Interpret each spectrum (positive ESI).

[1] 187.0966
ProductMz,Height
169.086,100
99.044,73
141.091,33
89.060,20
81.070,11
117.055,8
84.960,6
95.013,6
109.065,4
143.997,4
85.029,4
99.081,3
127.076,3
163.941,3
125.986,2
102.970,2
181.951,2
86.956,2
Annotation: Likely formula C9H14O4 ([M+H]+, ion C9H15O4+). Estimated probability 0.94. Retention 2.7 min.
Annotated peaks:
81.070 C6H9+
89.060 C4H9O2+
95.013 C5H3O2+
99.044 C5H7O2+
117.055 C5H9O3+
141.091 C8H13O2+
169.086 C9H13O3+
Chance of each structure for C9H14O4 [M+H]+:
COC1=C(C)C(O)(C(C)C)OC1=O (in silico), p=6%
COC1=C(C)C(=O)OC1(O)C(C)C (in silico), p=4%
other, p=90%

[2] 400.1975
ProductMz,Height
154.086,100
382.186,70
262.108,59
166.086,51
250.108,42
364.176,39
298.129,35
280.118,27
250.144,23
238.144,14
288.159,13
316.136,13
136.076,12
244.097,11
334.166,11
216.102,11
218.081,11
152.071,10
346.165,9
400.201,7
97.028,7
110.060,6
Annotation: Composition C19H30NO8+; not identified further. Estimated probability 0.93. Retention 2.7 min.
Annotated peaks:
97.028 C5H5O2+
110.060 C6H8NO+
136.076 C8H10NO+
152.071 C8H10NO2+
154.086 C8H12NO2+
166.086 C9H12NO2+
216.102 C13H14NO2+
218.081 C12H12NO3+
238.144 C13H20NO3+
250.108 C13H16NO4+
250.144 C14H20NO3+
280.118 C14H18NO5+
288.159 C17H22NO3+
298.129 C14H20NO6+
334.166 C18H24NO5+
346.165 C19H24NO5+
364.176 C19H26NO6+
382.186 C19H28NO7+
400.201 C19H30NO8+ (precursor)

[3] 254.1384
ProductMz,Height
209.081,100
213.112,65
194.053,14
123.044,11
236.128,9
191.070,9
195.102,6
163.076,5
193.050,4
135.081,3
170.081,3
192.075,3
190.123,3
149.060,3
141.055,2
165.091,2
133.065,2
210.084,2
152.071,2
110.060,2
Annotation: Composition C13H20NO4+; not identified further. Estimated probability 0.99. Retention 2.7 min.
Annotated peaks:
123.044 C7H7O2+
163.076 C10H11O2+
191.070 C11H11O3+
195.102 C11H15O3+
209.081 C11H13O4+
213.112 C11H17O4+
236.128 C13H18NO3+

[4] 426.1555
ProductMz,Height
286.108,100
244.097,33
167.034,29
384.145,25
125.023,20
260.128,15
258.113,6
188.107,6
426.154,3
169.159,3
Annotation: Composition C23H24NO7+; not identified further. Estimated probability 0.97. Retention 2.8 min.
Annotated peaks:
125.023 C6H5O3+
167.034 C8H7O4+
188.107 C12H14NO+
244.097 C14H14NO3+
258.113 C15H16NO3+
260.128 C15H18NO3+
286.108 C16H16NO4+
384.145 C21H22NO6+
426.154 C23H24NO7+ (precursor)

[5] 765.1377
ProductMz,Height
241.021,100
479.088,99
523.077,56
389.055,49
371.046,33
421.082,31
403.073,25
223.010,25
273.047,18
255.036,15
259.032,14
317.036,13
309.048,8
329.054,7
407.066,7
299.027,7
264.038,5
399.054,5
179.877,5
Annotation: No annotation. Retention 2.9 min.

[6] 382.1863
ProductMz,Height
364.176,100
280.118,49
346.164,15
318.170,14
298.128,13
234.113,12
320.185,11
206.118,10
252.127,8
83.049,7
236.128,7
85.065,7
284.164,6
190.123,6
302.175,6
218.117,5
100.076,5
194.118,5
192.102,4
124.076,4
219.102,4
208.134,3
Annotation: Likely formula C19H27NO7 ([M+H]+, ion C19H28NO7+). Estimated probability 0.85. Retention 2.9 min.
Annotated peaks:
83.049 C5H7O+
85.065 C5H9O+
100.076 C5H10NO+
124.076 C7H10NO+
190.123 C12H16NO+
192.102 C11H14NO2+
194.118 C11H16NO2+
206.118 C12H16NO2+
218.117 C13H16NO2+
219.102 C13H15O3+
234.113 C13H16NO3+
236.128 C13H18NO3+
280.118 C14H18NO5+
284.164 C18H22NO2+
298.128 C14H20NO6+
302.175 C18H24NO3+
318.170 C18H24NO4+
320.185 C18H26NO4+
346.164 C19H24NO5+
364.176 C19H26NO6+

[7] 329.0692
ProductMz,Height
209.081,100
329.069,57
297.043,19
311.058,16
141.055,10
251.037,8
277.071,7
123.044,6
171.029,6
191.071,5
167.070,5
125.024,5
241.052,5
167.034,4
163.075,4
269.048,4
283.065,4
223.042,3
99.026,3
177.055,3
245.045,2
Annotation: Composition C14H17O7S+; not identified further. Estimated probability 0.98. Retention 2.9 min.
Annotated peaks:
123.044 C7H7O2+
125.024 C6H5O3+
141.055 C7H9O3+
167.034 C8H7O4+
167.070 C9H11O3+
171.029 C7H7O5+
191.071 C11H11O3+
209.081 C11H13O4+
251.037 C12H11O4S+
277.071 C14H13O6+
297.043 C13H13O6S+
311.058 C14H15O6S+
329.069 C14H17O7S+ (precursor)

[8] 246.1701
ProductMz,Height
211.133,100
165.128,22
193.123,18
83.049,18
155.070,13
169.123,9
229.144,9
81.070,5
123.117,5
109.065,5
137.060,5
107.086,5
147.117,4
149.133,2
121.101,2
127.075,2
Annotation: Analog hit: 2-((1S)-1-Hydroxypentyl)-4-methoxy-2,3-dihydropyran-6-one | CCCCC(O)C1CC(OC)=CC(=O)O1 | [M+NH4]+ | delta +14.0157 | +CH2. Formula C12H20O4, [M+NH4]+. The link is tentative. Retention 2.9 min.
Annotated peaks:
81.070 C6H9+
83.049 C5H7O+
109.065 C7H9O+
121.101 C9H13+
123.117 C9H15+
127.075 C7H11O2+
165.128 C11H17O+
169.123 C10H17O2+
193.123 C12H17O2+
211.133 C12H19O3+
229.144 C12H21O4+

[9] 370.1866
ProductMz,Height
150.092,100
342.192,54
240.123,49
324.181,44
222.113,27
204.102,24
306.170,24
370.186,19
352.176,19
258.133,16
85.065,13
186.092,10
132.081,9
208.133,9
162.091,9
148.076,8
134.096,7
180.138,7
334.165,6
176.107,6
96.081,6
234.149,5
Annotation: Likely formula C18H27NO7 ([M+H]+, ion C18H28NO7+). Estimated probability 0.83. Retention 3.0 min.
Annotated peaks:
85.065 C5H9O+
96.081 C6H10N+
132.081 C9H10N+
134.096 C9H12N+
148.076 C9H10NO+
150.092 C9H12NO+
162.091 C10H12NO+
176.107 C11H14NO+
180.138 C11H18NO+
186.092 C12H12NO+
204.102 C12H14NO2+
208.133 C12H18NO2+
222.113 C12H16NO3+
234.149 C14H20NO2+
240.123 C12H18NO4+
258.133 C12H20NO5+
306.170 C17H24NO4+
324.181 C17H26NO5+
334.165 C18H24NO5+
342.192 C17H28NO6+
352.176 C18H26NO6+
370.186 C18H28NO7+ (precursor)

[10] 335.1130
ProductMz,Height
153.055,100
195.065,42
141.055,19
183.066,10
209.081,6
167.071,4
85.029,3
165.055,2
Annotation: Likely formula C17H18O7 ([M+H]+, ion C17H19O7+). Estimated probability 0.98. Retention 3.0 min.
Annotated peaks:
141.055 C7H9O3+
153.055 C8H9O3+
167.071 C9H11O3+
183.066 C9H11O4+
195.065 C10H11O4+
209.081 C11H13O4+

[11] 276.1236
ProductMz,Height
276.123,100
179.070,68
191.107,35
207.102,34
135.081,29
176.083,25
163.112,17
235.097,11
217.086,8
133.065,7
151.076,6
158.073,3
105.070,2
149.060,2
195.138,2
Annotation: Composition C15H18NO4+; not identified further. Estimated probability 0.97. Retention 3.0 min.
Annotated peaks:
133.065 C9H9O+
135.081 C9H11O+
151.076 C9H11O2+
163.112 C11H15O+
176.083 C11H12O2+•
179.070 C10H11O3+
191.107 C12H15O2+
207.102 C12H15O3+
217.086 C13H13O3+
235.097 C13H15O4+
276.123 C15H18NO4+ (precursor)

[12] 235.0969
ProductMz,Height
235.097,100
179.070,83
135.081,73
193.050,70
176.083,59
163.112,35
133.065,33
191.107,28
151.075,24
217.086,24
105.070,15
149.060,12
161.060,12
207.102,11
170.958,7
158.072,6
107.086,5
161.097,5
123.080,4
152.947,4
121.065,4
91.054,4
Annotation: Composition C13H15O4+; not identified further. Estimated probability 1.00. Retention 3.0 min.
Annotated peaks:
91.054 C7H7+
105.070 C8H9+
107.086 C8H11+
121.065 C8H9O+
123.080 C8H11O+
133.065 C9H9O+
135.081 C9H11O+
149.060 C9H9O2+
151.075 C9H11O2+
161.060 C10H9O2+
161.097 C11H13O+
163.112 C11H15O+
176.083 C11H12O2+•
179.070 C10H11O3+
191.107 C12H15O2+
193.050 C10H9O4+
207.102 C12H15O3+
217.086 C13H13O3+
235.097 C13H15O4+ (precursor)

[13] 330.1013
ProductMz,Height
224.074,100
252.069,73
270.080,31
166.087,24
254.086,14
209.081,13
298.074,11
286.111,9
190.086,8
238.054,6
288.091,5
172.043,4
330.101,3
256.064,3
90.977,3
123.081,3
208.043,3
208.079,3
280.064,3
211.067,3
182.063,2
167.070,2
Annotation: Likely formula C14H19NO6S ([M+H]+, ion C14H20NO6S+). Class: Carboxylic acids and derivatives. Estimated probability 0.93. Retention 3.0 min.
Annotated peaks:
166.087 C9H12NO2+
172.043 C7H10NO2S+
190.086 C11H12NO2+
209.081 C11H13O4+
224.074 C11H14NO2S+
238.054 C11H12NO3S+
252.069 C12H14NO3S+
254.086 C12H16NO3S+
270.080 C12H16NO4S+
286.111 C13H20NO4S+
288.091 C12H18NO5S+
298.074 C13H16NO5S+
330.101 C14H20NO6S+ (precursor)

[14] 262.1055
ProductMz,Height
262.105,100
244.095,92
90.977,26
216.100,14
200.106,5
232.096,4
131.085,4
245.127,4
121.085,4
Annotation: Likely formula C12H17NO4 ([M+Na]+, ion C12H17NNaO4+). Estimated probability 0.97. Retention 3.0 min.
Annotated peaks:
131.085 C10H11+
200.106 C11H15NNaO+
216.100 C11H15NNaO2+
244.095 C12H15NNaO3+
262.105 C12H17NNaO4+ (precursor)
Chance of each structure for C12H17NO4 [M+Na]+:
1-(5-carboxypentyl)pyrraline, O=Cc1ccc(CO)n1CCCCCC(=O)O, p=5%
CC(NC(Cc1ccccc1)C(=O)O)C(O)O, p=5%
other, p=90%

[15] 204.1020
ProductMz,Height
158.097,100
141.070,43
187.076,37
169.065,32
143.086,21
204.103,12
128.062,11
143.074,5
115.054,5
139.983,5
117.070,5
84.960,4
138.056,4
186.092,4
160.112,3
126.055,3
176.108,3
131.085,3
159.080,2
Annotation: Composition C12H14NO2+; not identified further. Estimated probability 1.00. Retention 3.1 min.
Annotated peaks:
115.054 C9H7+
117.070 C9H9+
128.062 C10H8+•
141.070 C11H9+
143.086 C11H11+
158.097 C11H12N+
169.065 C12H9O+
187.076 C12H11O2+
204.103 C12H14NO2+ (precursor)

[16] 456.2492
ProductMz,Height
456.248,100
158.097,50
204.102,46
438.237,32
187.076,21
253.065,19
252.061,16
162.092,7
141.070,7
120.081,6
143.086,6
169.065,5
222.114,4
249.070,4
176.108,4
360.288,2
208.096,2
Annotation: Best formula C25H33N3O5 as [M+H]+; not identified further. Retention 3.1 min.
Annotated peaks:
120.081 C8H10N+
141.070 C11H9+
143.086 C11H11+
158.097 C11H12N+
162.092 C10H12NO+
169.065 C12H9O+
176.108 C11H14NO+
187.076 C12H11O2+
204.102 C12H14NO2+
252.061 C10H10N3O5+
438.237 C25H32N3O4+
456.248 C25H34N3O5+ (precursor)

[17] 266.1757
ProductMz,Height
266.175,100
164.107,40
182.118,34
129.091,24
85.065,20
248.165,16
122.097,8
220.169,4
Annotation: Composition C15H24NO3+; not identified further. Estimated probability 0.99. Retention 3.1 min.
Annotated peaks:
85.065 C5H9O+
122.097 C8H12N+
129.091 C7H13O2+
164.107 C10H14NO+
182.118 C10H16NO2+
220.169 C14H22NO+
248.165 C15H22NO2+
266.175 C15H24NO3+ (precursor)

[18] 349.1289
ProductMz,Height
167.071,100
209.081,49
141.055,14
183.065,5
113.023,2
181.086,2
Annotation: Composition C18H21O7+; not identified further. Estimated probability 1.00. Retention 3.1 min.
Annotated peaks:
141.055 C7H9O3+
167.071 C9H11O3+
183.065 C9H11O4+
209.081 C11H13O4+

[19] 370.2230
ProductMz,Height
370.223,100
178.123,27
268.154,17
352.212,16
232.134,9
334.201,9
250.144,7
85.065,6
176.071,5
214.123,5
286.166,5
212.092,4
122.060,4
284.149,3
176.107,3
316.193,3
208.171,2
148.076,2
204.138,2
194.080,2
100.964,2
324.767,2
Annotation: Best ion formula, uncertain: C19H32NO6+. Estimated probability 0.81. Retention 3.2 min.
Annotated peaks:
85.065 C5H9O+
122.060 C7H8NO+
148.076 C9H10NO+
176.071 C10H10NO2+
176.107 C11H14NO+
178.123 C11H16NO+
204.138 C13H18NO+
208.171 C13H22NO+
212.092 C10H14NO4+
250.144 C14H20NO3+
268.154 C14H22NO4+
284.149 C14H22NO5+
286.166 C14H24NO5+
334.201 C19H28NO4+
352.212 C19H30NO5+
370.223 C19H32NO6+ (precursor)

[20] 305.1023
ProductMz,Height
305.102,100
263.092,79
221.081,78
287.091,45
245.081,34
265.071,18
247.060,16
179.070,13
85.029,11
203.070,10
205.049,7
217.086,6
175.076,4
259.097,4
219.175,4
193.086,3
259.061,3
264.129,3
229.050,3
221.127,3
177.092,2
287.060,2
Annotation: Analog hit: 6,8-dihydroxy-7-[(2R,4R)-4-methoxy-5-oxooxolan-2-yl]-3-methylisochromen-1-one | COC1CC(c2c(O)cc3cc(C)oc(=O)c3c2O)OC1=O | [M+H]+ | delta -1.9793 | +CH2 -O. So [M+H]+ of C16H16O6. The link is tentative. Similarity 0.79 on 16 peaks. Retention 3.2 min.
Annotated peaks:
85.029 C4H5O2+
175.076 C11H11O2+
179.070 C10H11O3+
203.070 C12H11O3+
205.049 C11H9O4+
217.086 C13H13O3+
221.081 C12H13O4+
229.050 C13H9O4+
245.081 C14H13O4+
247.060 C13H11O5+
259.097 C15H15O4+
263.092 C14H15O5+
265.071 C13H13O6+
287.091 C16H15O5+
305.102 C16H17O6+ (precursor)

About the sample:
Source: Bacillus subtilis
Mass spectrometer: Q Exactive
Study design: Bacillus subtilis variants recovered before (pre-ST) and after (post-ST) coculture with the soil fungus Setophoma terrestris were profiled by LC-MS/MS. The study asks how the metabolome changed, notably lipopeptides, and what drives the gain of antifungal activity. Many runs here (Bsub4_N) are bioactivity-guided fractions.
Study: Bacillus-Fungus interaction IV
Repository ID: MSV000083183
